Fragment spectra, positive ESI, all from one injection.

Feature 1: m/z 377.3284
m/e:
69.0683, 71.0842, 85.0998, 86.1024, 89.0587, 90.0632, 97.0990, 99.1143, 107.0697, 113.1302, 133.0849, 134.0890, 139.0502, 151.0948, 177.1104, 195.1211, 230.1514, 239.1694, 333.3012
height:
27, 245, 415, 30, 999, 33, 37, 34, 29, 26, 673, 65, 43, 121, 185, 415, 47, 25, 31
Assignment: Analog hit: 3,6,9,12-Tetraoxatetracosan-1-ol | CCCCCCCCCCCCOCCOCCOCCOCCO | [M+H]+ | delta +14.0157 | +CH2. (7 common, 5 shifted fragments) Ion C21H45O5+, neutral C21H44O5. Most simply one more CH2 (methylated form or homolog), position undetermined. The formula is firmer than the structure. Observed at 6.9 min.

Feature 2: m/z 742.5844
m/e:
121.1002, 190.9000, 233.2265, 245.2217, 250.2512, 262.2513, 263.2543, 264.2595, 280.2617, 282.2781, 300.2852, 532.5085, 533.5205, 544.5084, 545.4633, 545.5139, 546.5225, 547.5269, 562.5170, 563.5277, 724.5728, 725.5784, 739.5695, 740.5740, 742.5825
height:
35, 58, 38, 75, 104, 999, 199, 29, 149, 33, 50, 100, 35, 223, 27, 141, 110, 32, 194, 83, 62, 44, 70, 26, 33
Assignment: Likely formula C42H79NO9 ([M+H]+, ion C42H80NO9+). Class: Sphingolipids. (p = 1.00). Observed at 9.6 min.

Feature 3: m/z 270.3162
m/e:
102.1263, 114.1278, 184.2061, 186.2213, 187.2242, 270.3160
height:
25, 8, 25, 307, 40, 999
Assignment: Ion formula C18H40N+; adduct and structure open. Class: Organonitrogen compounds. (p = 1.00). Observed at 5.8 min.

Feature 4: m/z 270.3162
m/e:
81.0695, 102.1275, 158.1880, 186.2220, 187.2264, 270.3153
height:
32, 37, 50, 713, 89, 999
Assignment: Ion formula C18H40N+; adduct and structure open. Class: Organonitrogen compounds. (p = 1.00). Observed at 5.6 min.

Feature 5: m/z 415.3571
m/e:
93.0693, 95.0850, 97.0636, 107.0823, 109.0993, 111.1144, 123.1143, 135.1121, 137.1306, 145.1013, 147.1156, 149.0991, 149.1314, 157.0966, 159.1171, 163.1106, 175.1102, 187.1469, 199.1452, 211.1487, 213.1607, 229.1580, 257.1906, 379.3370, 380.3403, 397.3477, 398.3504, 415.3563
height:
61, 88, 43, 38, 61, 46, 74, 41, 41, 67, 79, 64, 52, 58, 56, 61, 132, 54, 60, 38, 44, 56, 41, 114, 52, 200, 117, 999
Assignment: Ion formula C28H47O2+; adduct and structure open. (p = 0.96). Observed at 8.7 min.

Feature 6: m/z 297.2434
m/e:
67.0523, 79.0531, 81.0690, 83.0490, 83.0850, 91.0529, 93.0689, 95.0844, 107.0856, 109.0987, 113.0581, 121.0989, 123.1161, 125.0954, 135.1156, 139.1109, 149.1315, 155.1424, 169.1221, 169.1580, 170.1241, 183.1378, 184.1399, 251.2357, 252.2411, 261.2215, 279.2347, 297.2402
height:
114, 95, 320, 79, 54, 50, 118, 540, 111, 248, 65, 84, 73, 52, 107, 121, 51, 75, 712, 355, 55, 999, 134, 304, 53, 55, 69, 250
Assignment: Ion formula C18H33O3+; adduct and structure open. (p = 1.00). Observed at 6.6 min.

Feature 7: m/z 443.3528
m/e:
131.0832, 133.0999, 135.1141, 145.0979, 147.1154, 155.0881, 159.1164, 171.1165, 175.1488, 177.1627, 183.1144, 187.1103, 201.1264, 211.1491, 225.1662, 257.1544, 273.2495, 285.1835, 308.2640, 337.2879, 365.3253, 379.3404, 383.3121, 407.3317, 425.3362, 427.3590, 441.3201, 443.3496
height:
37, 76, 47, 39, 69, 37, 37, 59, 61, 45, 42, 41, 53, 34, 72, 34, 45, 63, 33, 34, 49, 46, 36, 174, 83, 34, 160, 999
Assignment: Ion formula C29H47O3+; adduct and structure open. (p = 0.94). Observed at 7.4 min.

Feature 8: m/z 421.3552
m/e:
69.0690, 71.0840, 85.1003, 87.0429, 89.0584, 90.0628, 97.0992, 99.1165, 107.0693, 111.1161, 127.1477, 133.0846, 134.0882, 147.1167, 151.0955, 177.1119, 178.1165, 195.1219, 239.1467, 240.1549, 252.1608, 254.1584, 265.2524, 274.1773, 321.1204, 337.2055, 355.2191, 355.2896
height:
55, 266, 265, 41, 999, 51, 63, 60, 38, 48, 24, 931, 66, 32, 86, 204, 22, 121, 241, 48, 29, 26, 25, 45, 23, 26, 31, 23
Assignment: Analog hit: Laureth-5 | CCCCCCCCCCCCOCCOCCOCCOCCOCCO | [M+H]+ | delta +14.0157 | +CH2. 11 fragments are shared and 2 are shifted. Ion C23H49O6+, neutral C23H48O6. Most simply one more CH2 (methylated form or homolog), position undetermined. The scaffold is a hypothesis. Observed at 6.9 min.

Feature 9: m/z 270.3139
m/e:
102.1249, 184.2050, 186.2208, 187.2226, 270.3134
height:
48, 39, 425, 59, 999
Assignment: Ion formula C18H40N+; adduct and structure open. Class: Organonitrogen compounds. (p = 1.00). Observed at 12.2 min.

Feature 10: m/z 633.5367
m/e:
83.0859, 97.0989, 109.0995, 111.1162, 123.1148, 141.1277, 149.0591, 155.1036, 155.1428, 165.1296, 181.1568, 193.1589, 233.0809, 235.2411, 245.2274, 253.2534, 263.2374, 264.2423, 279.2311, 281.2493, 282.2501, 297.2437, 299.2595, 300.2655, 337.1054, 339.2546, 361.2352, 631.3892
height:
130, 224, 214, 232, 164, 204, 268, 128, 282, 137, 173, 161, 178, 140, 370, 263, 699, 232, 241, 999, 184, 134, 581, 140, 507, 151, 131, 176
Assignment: Ion formula C36H73O8+; adduct and structure open. Class: Fatty Acyls. (p = 0.99). Observed at 5.8 min.

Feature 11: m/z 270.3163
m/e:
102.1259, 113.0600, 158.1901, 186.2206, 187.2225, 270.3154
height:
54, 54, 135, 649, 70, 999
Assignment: Ion formula C18H40N+; adduct and structure open. Class: Organonitrogen compounds. (p = 1.00). Observed at 5.6 min.

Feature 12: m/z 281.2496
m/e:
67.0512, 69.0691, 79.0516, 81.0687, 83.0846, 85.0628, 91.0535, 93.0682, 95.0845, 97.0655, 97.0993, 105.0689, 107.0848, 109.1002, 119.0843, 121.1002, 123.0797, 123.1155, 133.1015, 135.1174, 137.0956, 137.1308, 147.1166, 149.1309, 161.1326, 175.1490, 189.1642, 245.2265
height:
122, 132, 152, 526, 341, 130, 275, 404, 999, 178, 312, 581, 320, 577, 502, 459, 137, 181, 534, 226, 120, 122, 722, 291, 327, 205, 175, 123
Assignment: Tentative composition C18H33O2+. (p = 0.80). Observed at 6.4 min.

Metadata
Sample origin: Homo sapiens
Acquired on: maXis
Study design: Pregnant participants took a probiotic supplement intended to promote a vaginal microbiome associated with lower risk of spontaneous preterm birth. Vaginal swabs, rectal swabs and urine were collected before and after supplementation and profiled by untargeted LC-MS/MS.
Sample: clinical group: pregnant; material: rectal swab; method: C18 RP-UHPLC, positive, Bruker maXis Impact; treatment: before probiotic supplement
Title: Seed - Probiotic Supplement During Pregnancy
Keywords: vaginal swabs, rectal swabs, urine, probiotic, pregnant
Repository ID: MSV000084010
